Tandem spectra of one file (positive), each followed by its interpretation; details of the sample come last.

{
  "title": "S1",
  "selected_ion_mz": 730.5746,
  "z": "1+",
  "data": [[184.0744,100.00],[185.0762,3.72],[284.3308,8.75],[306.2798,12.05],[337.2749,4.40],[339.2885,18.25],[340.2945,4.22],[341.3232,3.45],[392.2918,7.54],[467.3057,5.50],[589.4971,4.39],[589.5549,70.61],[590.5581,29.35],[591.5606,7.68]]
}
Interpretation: Ion formula C41H81NO7P+; adduct and structure open. RT 413 s.
Peak formulas, by exact mass: m/z 184.0744 C5H15NO4P+; m/z 284.3308 C19H42N+; m/z 306.2798 C20H36NO+; m/z 337.2749 C21H37O3+; m/z 339.2885 C21H39O3+; m/z 392.2918 C20H43NO4P+; m/z 589.4971 C34H70O5P+ loss of C7H11NO2; m/z 589.5549 C39H73O3+ loss of C2H8NO4P

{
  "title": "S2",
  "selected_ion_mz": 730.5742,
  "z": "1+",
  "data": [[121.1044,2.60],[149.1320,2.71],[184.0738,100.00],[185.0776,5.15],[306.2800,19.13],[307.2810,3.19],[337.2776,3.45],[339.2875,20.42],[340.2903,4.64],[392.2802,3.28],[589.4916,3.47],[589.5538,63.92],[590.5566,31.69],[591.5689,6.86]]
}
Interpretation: Ion formula C41H81NO7P+; adduct and structure open. Likely class: Glycerophospholipids. RT 410 s.
Peak formulas, by exact mass: m/z 184.0738 C5H15NO4P+; m/z 306.2800 C20H36NO+; m/z 589.5538 C39H73O3+ loss of C2H8NO4P

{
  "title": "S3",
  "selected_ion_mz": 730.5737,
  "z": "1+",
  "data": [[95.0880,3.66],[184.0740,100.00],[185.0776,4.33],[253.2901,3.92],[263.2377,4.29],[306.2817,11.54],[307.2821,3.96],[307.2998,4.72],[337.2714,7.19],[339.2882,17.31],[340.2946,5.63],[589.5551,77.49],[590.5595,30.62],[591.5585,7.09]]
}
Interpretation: Ion formula C41H81NO7P+; adduct and structure open. RT 408 s.
Peak formulas, by exact mass: m/z 184.0740 C5H15NO4P+; m/z 263.2377 C18H31O+; m/z 306.2817 C20H36NO+; m/z 307.2998 C21H39O+; m/z 339.2882 C21H39O3+; m/z 589.5551 C39H73O3+ loss of C2H8NO4P

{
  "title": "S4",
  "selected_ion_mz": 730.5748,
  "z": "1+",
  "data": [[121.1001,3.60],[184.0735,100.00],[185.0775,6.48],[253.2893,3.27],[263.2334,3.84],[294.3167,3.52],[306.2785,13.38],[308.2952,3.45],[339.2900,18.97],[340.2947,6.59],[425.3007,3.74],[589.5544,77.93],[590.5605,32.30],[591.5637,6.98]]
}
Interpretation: Ion formula C41H81NO7P+; adduct and structure open. RT 412 s.
Peak formulas, by exact mass: m/z 184.0735 C5H15NO4P+; m/z 306.2785 C20H36NO+; m/z 339.2900 C21H39O3+; m/z 589.5544 C39H73O3+ loss of C2H8NO4P

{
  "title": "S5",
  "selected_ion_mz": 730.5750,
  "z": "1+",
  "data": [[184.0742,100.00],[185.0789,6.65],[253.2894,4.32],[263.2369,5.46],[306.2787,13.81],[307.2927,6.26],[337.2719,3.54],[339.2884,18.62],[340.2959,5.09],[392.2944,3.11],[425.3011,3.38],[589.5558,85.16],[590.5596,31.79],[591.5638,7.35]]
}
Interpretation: Ion formula C41H81NO7P+; adduct and structure open. Likely class: Glycerophospholipids. RT 449 s.
Peak formulas, by exact mass: m/z 184.0742 C5H15NO4P+; m/z 253.2894 C18H37+; m/z 263.2369 C18H31O+; m/z 306.2787 C20H36NO+; m/z 339.2884 C21H39O3+; m/z 589.5558 C39H73O3+ loss of C2H8NO4P

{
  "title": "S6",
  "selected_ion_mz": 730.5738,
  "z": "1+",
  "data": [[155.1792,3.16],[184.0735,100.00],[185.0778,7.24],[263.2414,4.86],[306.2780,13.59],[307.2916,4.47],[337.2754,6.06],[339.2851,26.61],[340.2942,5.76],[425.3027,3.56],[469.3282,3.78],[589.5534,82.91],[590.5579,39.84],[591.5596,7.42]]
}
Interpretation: Ion formula C41H81NO7P+; adduct and structure open. Likely class: Glycerophospholipids. RT 447 s.
Peak formulas, by exact mass: m/z 184.0735 C5H15NO4P+; m/z 337.2754 C21H37O3+

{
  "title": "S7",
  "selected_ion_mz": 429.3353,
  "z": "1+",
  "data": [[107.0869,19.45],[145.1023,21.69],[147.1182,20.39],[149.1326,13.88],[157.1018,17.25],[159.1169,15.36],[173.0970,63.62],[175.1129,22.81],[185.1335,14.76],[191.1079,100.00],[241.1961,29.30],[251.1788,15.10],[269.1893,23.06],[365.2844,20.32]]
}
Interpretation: Ion formula C28H45O3+; adduct and structure open. RT 447 s.
Peak formulas, by exact mass: m/z 107.0869 C8H11+; m/z 145.1023 C11H13+; m/z 147.1182 C11H15+; m/z 149.1326 C11H17+; m/z 157.1018 C12H13+; m/z 159.1169 C12H15+; m/z 173.0970 C12H13O+; m/z 175.1129 C12H15O+; m/z 185.1335 C14H17+; m/z 191.1079 C12H15O2+; m/z 241.1961 C18H25+ loss of C10H20O3; m/z 269.1893 C19H25O+ loss of C9H20O2; m/z 365.2844 C26H37O+ loss of C2H8O2

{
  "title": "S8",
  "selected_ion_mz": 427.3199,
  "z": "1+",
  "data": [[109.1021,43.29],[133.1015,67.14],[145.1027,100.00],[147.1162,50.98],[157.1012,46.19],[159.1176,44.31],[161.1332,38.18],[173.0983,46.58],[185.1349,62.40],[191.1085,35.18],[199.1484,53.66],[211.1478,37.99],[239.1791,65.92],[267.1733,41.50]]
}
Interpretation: Ion formula C28H43O3+; adduct and structure open. RT 449 s.
Peak formulas, by exact mass: m/z 109.1021 C8H13+; m/z 133.1015 C10H13+; m/z 145.1027 C11H13+; m/z 147.1162 C11H15+; m/z 157.1012 C12H13+; m/z 159.1176 C12H15+; m/z 161.1332 C12H17+; m/z 191.1085 C12H15O2+; m/z 199.1484 C15H19+; m/z 211.1478 C16H19+; m/z 239.1791 C18H23+ loss of C10H20O3

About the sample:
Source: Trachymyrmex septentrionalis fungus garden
Acquired on: maXis
Study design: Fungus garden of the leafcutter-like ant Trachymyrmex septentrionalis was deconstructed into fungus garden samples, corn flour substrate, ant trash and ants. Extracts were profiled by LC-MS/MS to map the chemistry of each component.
Extract: dichloromethane:methanol 2:1
Method: C18 reversed phase, ESI positive, maXis Q-TOF
Material: fungus garden
Dataset: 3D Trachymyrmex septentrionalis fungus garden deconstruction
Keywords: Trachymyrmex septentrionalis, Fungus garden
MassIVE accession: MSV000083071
